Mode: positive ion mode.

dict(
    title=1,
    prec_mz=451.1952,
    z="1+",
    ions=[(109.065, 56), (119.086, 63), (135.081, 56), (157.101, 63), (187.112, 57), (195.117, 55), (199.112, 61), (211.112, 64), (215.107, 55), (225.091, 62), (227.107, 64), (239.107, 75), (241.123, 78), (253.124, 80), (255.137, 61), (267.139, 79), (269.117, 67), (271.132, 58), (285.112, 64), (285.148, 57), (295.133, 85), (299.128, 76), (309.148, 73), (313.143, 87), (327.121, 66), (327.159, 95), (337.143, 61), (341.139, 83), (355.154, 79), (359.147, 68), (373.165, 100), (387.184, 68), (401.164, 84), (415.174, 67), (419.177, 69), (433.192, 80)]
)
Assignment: Composition C23H31O9+; not identified further. Confidence 0.91. Retention 6.8 min.
Peak assignments: 109.065 C7H9O+; 119.086 C9H11+; 135.081 C9H11O+; 157.101 C12H13+; 187.112 C13H15O+; 195.117 C15H15+; 199.112 C14H15O+; 211.112 C15H15O+; 215.107 C14H15O2+; 225.091 C15H13O2+; 227.107 C15H15O2+; 239.107 C16H15O2+; 241.123 C16H17O2+; 255.137 C17H19O2+ (C6H12O7 lost); 267.139 C18H19O2+ (C5H12O7 lost); 269.117 C17H17O3+ (C6H14O6 lost); 285.112 C17H17O4+ (C6H14O5 lost); 285.148 C18H21O3+ (C5H10O6 lost); 299.128 C18H19O4+ (C5H12O5 lost); 309.148 C20H21O3+ (C3H10O6 lost); 313.143 C19H21O4+ (C4H10O5 lost); 327.159 C20H23O4+ (C3H8O5 lost); 337.143 C21H21O4+ (C2H10O5 lost); 341.139 C20H21O5+ (C3H10O4 lost); 355.154 C21H23O5+ (C2H8O4 lost); 373.165 C21H25O6+ (C2H6O3 lost); 415.174 C23H27O7+ (2 H2O lost)

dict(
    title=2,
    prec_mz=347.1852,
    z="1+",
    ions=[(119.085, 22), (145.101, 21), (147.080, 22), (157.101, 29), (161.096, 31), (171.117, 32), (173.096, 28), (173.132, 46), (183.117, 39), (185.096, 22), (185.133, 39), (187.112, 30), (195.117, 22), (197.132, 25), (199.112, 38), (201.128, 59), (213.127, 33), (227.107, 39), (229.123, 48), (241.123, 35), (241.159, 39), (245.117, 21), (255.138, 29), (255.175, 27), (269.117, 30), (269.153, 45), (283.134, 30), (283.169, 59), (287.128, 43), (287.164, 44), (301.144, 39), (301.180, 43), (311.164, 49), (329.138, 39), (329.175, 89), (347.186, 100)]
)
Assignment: Composition C20H27O5+; not identified further. May be an in-source fragment. Confidence 1.00. Retention 6.8 min.
Peak assignments: 119.085 C9H11+; 145.101 C11H13+; 147.080 C10H11O+; 157.101 C12H13+ (C8H14O5 lost); 161.096 C11H13O+ (C9H14O4 lost); 171.117 C13H15+ (C7H12O5 lost); 173.096 C12H13O+ (C8H14O4 lost); 173.132 C13H17+ (C7H10O5 lost); 183.117 C14H15+ (C6H12O5 lost); 185.096 C13H13O+ (C7H14O4 lost); 185.133 C14H17+ (C6H10O5 lost); 187.112 C13H15O+ (C7H12O4 lost); 195.117 C15H15+ (C5H12O5 lost); 197.132 C15H17+ (C5H10O5 lost); 199.112 C14H15O+ (C6H12O4 lost); 201.128 C14H17O+ (C6H10O4 lost); 213.127 C15H17O+ (C5H10O4 lost); 227.107 C15H15O2+ (C5H12O3 lost); 229.123 C15H17O2+ (C5H10O3 lost); 241.123 C16H17O2+ (C4H10O3 lost); 241.159 C17H21O+ (C3H6O4 lost); 245.117 C15H17O3+ (C5H10O2 lost); 255.138 C17H19O2+ (C3H8O3 lost); 255.175 C18H23O+ (C2H4O4 lost); 269.117 C17H17O3+ (C3H10O2 lost); 269.153 C18H21O2+ (C2H6O3 lost); 283.134 C18H19O3+ (C2H8O2 lost); 283.169 C19H23O2+ (CH2O2 + H2O lost); 287.128 C17H19O4+ (C3H8O lost); 287.164 C18H23O3+ (C2H4O2 lost); 301.144 C18H21O4+ (C2H6O lost); 301.180 C19H25O3+ (CH2O2 lost); 311.164 C20H23O3+ (2 H2O lost); 329.175 C20H25O4+ (H2O lost); 347.186 C20H27O5+ (precursor)

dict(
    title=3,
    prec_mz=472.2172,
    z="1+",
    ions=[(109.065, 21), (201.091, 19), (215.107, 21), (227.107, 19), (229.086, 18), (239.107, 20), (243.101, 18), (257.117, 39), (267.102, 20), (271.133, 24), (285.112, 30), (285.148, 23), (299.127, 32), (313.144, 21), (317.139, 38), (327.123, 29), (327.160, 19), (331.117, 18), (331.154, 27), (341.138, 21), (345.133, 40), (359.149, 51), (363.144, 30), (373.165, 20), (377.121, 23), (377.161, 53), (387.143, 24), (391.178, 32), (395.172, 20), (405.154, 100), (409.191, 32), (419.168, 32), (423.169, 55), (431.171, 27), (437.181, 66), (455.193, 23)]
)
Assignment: Likely formula C22H30O10 ([M+NH4]+, ion C22H34NO10+). Confidence 0.93. Retention 6.9 min.
Peak assignments: 109.065 C7H9O+; 201.091 C13H13O2+; 215.107 C14H15O2+; 227.107 C15H15O2+; 229.086 C14H13O3+; 239.107 C16H15O2+; 243.101 C15H15O3+; 257.117 C16H17O3+; 313.144 C19H21O4+ (C3H13NO6 lost); 327.123 C19H19O5+ (C3H15NO5 lost); 327.160 C20H23O4+ (C2H11NO6 lost); 331.154 C19H23O5+ (C3H11NO5 lost); 341.138 C20H21O5+ (C2H13NO5 lost); 345.133 C19H21O6+ (C3H13NO4 lost); 359.149 C20H23O6+ (C2H11NO4 lost); 363.144 C19H23O7+ (C3H11NO3 lost); 373.165 C21H25O6+ (CH9NO4 lost); 387.143 C21H23O7+ (CH11NO3 lost); 405.154 C21H25O8+ (CH9NO2 lost); 437.181 C22H29O9+ (H2O + NH3 lost); 455.193 C22H31O10+ (NH3 lost)

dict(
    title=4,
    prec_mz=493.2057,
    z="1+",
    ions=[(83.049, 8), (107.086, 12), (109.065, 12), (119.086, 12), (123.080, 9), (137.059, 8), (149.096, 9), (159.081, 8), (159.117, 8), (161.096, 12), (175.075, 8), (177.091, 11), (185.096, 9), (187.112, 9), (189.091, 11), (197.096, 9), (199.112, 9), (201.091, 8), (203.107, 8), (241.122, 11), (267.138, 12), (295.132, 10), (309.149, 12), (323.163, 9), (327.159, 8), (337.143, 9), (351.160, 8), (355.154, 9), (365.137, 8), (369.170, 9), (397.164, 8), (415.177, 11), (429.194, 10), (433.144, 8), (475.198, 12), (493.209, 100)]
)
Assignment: Best ion formula, uncertain: C25H33O10+. Confidence 0.85. Retention 7.0 min.
Peak assignments: 83.049 C5H7O+; 107.086 C8H11+; 109.065 C7H9O+; 119.086 C9H11+; 123.080 C8H11O+; 137.059 C8H9O2+; 149.096 C10H13O+; 159.081 C11H11O+; 159.117 C12H15+; 161.096 C11H13O+; 175.075 C11H11O2+; 177.091 C11H13O2+; 185.096 C13H13O+; 187.112 C13H15O+; 189.091 C12H13O2+; 197.096 C14H13O+; 199.112 C14H15O+; 201.091 C13H13O2+; 203.107 C13H15O2+; 241.122 C16H17O2+; 267.138 C18H19O2+; 295.132 C19H19O3+ (C6H14O7 lost); 309.149 C20H21O3+ (C5H12O7 lost); 327.159 C20H23O4+ (C5H10O6 lost); 351.160 C22H23O4+ (C3H10O6 lost); 355.154 C21H23O5+ (C4H10O5 lost); 365.137 C22H21O5+ (C3H12O5 lost); 369.170 C22H25O5+ (C3H8O5 lost); 397.164 C23H25O6+ (C2H8O4 lost); 415.177 C23H27O7+ (C2H6O3 lost); 493.209 C25H33O10+ (precursor)

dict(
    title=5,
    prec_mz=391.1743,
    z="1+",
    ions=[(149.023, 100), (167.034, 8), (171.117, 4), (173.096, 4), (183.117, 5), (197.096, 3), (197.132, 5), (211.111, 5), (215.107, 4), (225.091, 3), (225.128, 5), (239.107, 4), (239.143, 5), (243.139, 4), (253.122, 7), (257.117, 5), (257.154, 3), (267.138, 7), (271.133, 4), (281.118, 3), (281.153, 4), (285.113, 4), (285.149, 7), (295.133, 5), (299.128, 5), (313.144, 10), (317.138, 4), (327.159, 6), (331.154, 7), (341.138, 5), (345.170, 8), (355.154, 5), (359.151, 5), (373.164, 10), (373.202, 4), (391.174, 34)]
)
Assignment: Composition C21H27O7+; not identified further. Confidence 1.00. Retention 7.0 min.
Peak assignments: 149.023 C8H5O3+; 167.034 C8H7O4+; 173.096 C12H13O+; 183.117 C14H15+; 197.132 C15H17+ (C6H10O7 lost); 211.111 C15H15O+ (C6H12O6 lost); 225.128 C16H17O+ (C5H10O6 lost); 239.143 C17H19O+ (C4H8O6 lost); 243.139 C16H19O2+ (C5H8O5 lost); 253.122 C17H17O2+ (C4H10O5 lost); 257.117 C16H17O3+ (C5H10O4 lost); 267.138 C18H19O2+ (C3H8O5 lost); 271.133 C17H19O3+ (C4H8O4 lost); 285.113 C17H17O4+ (C4H10O3 lost); 285.149 C18H21O3+ (C3H6O4 lost); 295.133 C19H19O3+ (C2H8O4 lost); 299.128 C18H19O4+ (C3H8O3 lost); 313.144 C19H21O4+ (C2H6O3 lost); 327.159 C20H23O4+ (CH2O2 + H2O lost); 331.154 C19H23O5+ (C2H4O2 lost); 341.138 C20H21O5+ (CH6O2 lost); 345.170 C20H25O5+ (CH2O2 lost); 355.154 C21H23O5+ (2 H2O lost); 373.164 C21H25O6+ (H2O lost); 391.174 C21H27O7+ (precursor)

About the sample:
Source given for the study: environmental samples
Mass spectrometer: Q Exactive
Material: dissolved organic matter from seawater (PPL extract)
Extract: solid phase extraction (PPL), methanol
Method: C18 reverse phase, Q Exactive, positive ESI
Title: Lab ETNP 2017 and 2018
Accession: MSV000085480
